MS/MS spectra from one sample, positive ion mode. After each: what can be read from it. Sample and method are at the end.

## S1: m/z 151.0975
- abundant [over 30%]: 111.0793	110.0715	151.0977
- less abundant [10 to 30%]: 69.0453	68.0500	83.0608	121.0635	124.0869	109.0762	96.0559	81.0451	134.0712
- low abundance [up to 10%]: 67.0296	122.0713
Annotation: Composition C7H11N4+; not identified further. Elutes at 19.4 min.
Fragment ions: 151.0977 precursor; 134.0712 C7H8N3+ (NH3 lost); 124.0869 C6H10N3+ (HCN lost); 122.0713 C6H8N3+ (CH3N lost); 121.0635 C6H7N3+•; 110.0715 C5H8N3+ (C2H3N lost); 109.0762 C6H9N2+ (CH2N2 lost); 96.0559 C4H6N3+ (C3H5N lost); 83.0608 C4H7N2+ (C3H4N2 lost); 81.0451 C4H5N2+ (C3H6N2 lost); 69.0453 C3H5N2+ (C4H6N2 lost); 68.0500 C4H6N+ (C3H5N3 lost); 67.0296 C3H3N2+ (C4H8N2 lost)

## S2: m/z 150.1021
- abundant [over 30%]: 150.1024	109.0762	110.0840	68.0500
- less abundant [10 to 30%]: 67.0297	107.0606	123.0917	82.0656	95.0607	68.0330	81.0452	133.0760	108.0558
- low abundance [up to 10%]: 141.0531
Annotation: Composition C8H12N3+; not identified further. Elutes at 19.4 min.
Fragment ions: 150.1024 precursor; 133.0760 C8H9N2+ (NH3 lost); 123.0917 C7H11N2+ (HCN lost); 109.0762 C6H9N2+ (C2H3N lost); 108.0558 C5H6N3+ (C3H6 lost); 107.0606 C6H7N2+ (C2H5N lost); 95.0607 C5H7N2+ (C3H5N lost); 82.0656 C5H8N+ (C3H4N2 lost); 81.0452 C4H5N2+ (C4H7N lost); 68.0500 C4H6N+ (C4H6N2 lost); 67.0297 C3H3N2+ (C5H9N lost)

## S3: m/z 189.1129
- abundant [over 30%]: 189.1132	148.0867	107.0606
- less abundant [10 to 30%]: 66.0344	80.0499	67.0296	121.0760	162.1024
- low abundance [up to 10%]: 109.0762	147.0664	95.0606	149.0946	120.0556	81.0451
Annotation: Composition C10H13N4+; not identified further. Elutes at 19.4 min.
Fragment ions: 189.1132 precursor; 162.1024 C9H12N3+ (HCN lost); 149.0946 C8H11N3+•; 148.0867 C8H10N3+ (C2H3N lost); 147.0664 C7H7N4+ (C3H6 lost); 121.0760 C7H9N2+ (C3H4N2 lost); 120.0556 C6H6N3+ (C4H7N lost); 109.0762 C6H9N2+ (C4H4N2 lost); 107.0606 C6H7N2+ (C4H6N2 lost); 95.0606 C5H7N2+ (C5H6N2 lost); 81.0451 C4H5N2+; 80.0499 C5H6N+; 67.0296 C3H3N2+; 66.0344 C4H4N+

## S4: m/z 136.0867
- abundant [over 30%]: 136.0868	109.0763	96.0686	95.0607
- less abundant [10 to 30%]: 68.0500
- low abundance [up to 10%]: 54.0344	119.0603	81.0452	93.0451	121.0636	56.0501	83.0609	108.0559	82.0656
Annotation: Composition C7H10N3+; not identified further. Elutes at 19.4 min.
Fragment ions: 136.0868 precursor; 119.0603 C7H7N2+ (NH3 lost); 109.0763 C6H9N2+ (HCN lost); 95.0607 C5H7N2+ (C2H3N lost); 93.0451 C5H5N2+ (C2H5N lost); 81.0452 C4H5N2+ (C3H5N lost); 68.0500 C4H6N+ (C3H4N2 lost); 54.0344 C3H4N+ (C4H6N2 lost)

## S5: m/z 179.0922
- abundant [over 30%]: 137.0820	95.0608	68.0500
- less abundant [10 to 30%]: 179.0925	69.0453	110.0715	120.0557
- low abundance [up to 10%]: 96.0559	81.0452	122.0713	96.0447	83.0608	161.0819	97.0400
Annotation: Composition C8H11N4O+; not identified further. Elutes at 19.4 min.
Fragment ions: 179.0925 precursor; 161.0819 C8H9N4+ (H2O lost); 137.0820 C6H9N4+ (C2H2O lost); 122.0713 C6H8N3+ (C2H3NO lost); 120.0557 C6H6N3+ (C2H5NO lost); 110.0715 C5H8N3+ (C3H3NO lost); 97.0400 C4H5N2O+ (C4H6N2 lost); 96.0559 C4H6N3+ (C4H5NO lost); 96.0447 C5H6NO+ (C3H5N3 lost); 95.0608 C5H7N2+ (C3H4N2O lost); 83.0608 C4H7N2+ (C4H4N2O lost); 81.0452 C4H5N2+ (C4H6N2O lost); 69.0453 C3H5N2+; 68.0500 C4H6N+

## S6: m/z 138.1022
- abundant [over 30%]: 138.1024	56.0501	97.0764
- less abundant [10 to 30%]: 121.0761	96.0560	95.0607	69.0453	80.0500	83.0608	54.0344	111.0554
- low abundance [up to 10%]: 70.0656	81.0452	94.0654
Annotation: Composition C7H12N3+; not identified further. Elutes at 19.4 min.
Fragment ions: 121.0761 C7H9N2+ (NH3 lost); 97.0764 C5H9N2+ (C2H3N lost); 96.0560 C4H6N3+ (C3H6 lost); 95.0607 C5H7N2+ (C2H5N lost); 94.0654 C6H8N+ (CH4N2 lost); 83.0608 C4H7N2+ (C3H5N lost); 81.0452 C4H5N2+ (C3H7N lost); 80.0500 C5H6N+ (C2H6N2 lost); 70.0656 C4H8N+ (C3H4N2 lost); 69.0453 C3H5N2+ (C4H7N lost); 56.0501 C3H6N+ (C4H6N2 lost); 54.0344 C3H4N+ (C4H8N2 lost)

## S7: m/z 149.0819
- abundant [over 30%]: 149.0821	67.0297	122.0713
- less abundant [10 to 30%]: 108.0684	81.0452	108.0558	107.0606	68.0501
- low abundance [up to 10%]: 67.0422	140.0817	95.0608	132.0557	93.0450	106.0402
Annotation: Composition C7H9N4+; not identified further. Elutes at 19.4 min.
Fragment ions: 149.0821 precursor; 132.0557 C7H6N3+ (NH3 lost); 122.0713 C6H8N3+ (HCN lost); 108.0684 C6H8N2+•; 108.0558 C5H6N3+ (C2H3N lost); 107.0606 C6H7N2+ (CH2N2 lost); 106.0402 C5H4N3+ (C2H5N lost); 95.0608 C5H7N2+ (C2H2N2 lost); 93.0450 C5H5N2+ (C2H4N2 lost); 81.0452 C4H5N2+ (C3H4N2 lost); 68.0501 C4H6N+ (C3H3N3 lost); 67.0297 C3H3N2+ (C4H6N2 lost)

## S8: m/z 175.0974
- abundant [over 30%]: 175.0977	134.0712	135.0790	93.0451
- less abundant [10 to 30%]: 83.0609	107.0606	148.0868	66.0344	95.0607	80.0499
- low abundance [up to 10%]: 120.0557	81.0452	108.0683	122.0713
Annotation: Composition C9H11N4+; not identified further. Elutes at 19.4 min.
Fragment ions: 175.0977 precursor; 148.0868 C8H10N3+ (HCN lost); 135.0790 C7H9N3+•; 134.0712 C7H8N3+ (C2H3N lost); 122.0713 C6H8N3+ (C3H3N lost); 120.0557 C6H6N3+ (C3H5N lost); 107.0606 C6H7N2+ (C3H4N2 lost); 95.0607 C5H7N2+ (C4H4N2 lost); 93.0451 C5H5N2+ (C4H6N2 lost); 83.0609 C4H7N2+ (C5H4N2 lost); 81.0452 C4H5N2+ (C5H6N2 lost); 80.0499 C5H6N+ (C4H5N3 lost); 66.0344 C4H4N+

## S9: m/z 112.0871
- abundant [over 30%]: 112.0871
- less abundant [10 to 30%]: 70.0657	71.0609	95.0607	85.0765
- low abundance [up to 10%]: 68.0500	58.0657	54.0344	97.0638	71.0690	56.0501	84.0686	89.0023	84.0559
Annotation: Composition C5H10N3+; not identified further. Elutes at 19.4 min.
Fragment ions: 112.0871 precursor; 95.0607 C5H7N2+ (NH3 lost); 85.0765 C4H9N2+ (HCN lost); 84.0559 C3H6N3+ (C2H4 lost); 71.0609 C3H7N2+ (C2H3N lost); 70.0657 C4H8N+ (CH2N2 lost); 68.0500 C4H6N+ (CH4N2 lost); 58.0657 C3H8N+ (C2H2N2 lost); 56.0501 C3H6N+ (C2H4N2 lost); 54.0344 C3H4N+ (C2H6N2 lost)

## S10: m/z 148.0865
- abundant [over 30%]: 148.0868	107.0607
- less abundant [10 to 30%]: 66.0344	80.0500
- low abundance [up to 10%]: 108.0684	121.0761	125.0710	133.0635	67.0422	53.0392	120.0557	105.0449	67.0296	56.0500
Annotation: Composition C8H10N3+; not identified further. Elutes at 19.4 min.
Fragment ions: 148.0868 precursor; 121.0761 C7H9N2+ (HCN lost); 108.0684 C6H8N2+•; 107.0607 C6H7N2+ (C2H3N lost); 80.0500 C5H6N+ (C3H4N2 lost); 66.0344 C4H4N+ (C4H6N2 lost)

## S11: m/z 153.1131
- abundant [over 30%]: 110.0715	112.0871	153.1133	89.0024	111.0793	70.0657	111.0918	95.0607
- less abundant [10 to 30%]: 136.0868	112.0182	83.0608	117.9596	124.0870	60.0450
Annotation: Composition C7H13N4+; not identified further. Elutes at 19.4 min.
Fragment ions: 153.1133 precursor; 136.0868 C7H10N3+ (NH3 lost); 124.0870 C6H10N3+ (CH3N lost); 112.0871 C5H10N3+ (C2H3N lost); 111.0918 C6H11N2+ (CH2N2 lost); 110.0715 C5H8N3+ (C2H5N lost); 95.0607 C5H7N2+ (C2H6N2 lost); 83.0608 C4H7N2+ (C3H6N2 lost); 70.0657 C4H8N+ (C3H5N3 lost)

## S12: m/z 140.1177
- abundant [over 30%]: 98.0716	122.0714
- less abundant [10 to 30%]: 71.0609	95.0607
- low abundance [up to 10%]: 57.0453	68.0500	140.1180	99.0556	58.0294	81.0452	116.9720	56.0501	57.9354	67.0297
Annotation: Composition C7H14N3+; not identified further. Elutes at 19.4 min.
Fragment ions: 140.1180 precursor; 98.0716 C4H8N3+ (C3H6 lost); 95.0607 C5H7N2+ (C2H7N lost); 81.0452 C4H5N2+ (C3H9N lost); 71.0609 C3H7N2+ (C4H7N lost); 68.0500 C4H6N+ (C3H8N2 lost); 57.0453 C2H5N2+ (C5H9N lost)

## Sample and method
Source: Arabidopsis thaliana
Mass spectrometer: Q Exactive
Study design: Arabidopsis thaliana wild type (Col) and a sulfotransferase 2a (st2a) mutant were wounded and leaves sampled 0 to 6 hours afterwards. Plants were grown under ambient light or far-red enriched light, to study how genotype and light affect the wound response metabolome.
Sample metadata: time: 1 h after wounding; treatment: wounding; method: C18 reverse phase, positive ESI, Q Exactive; extract: methanol-water (1:1); setting: ambient light; material: leaves; genotype: wild type (Col)
Dataset: Athaliana WT mutant 0-6h positive mode
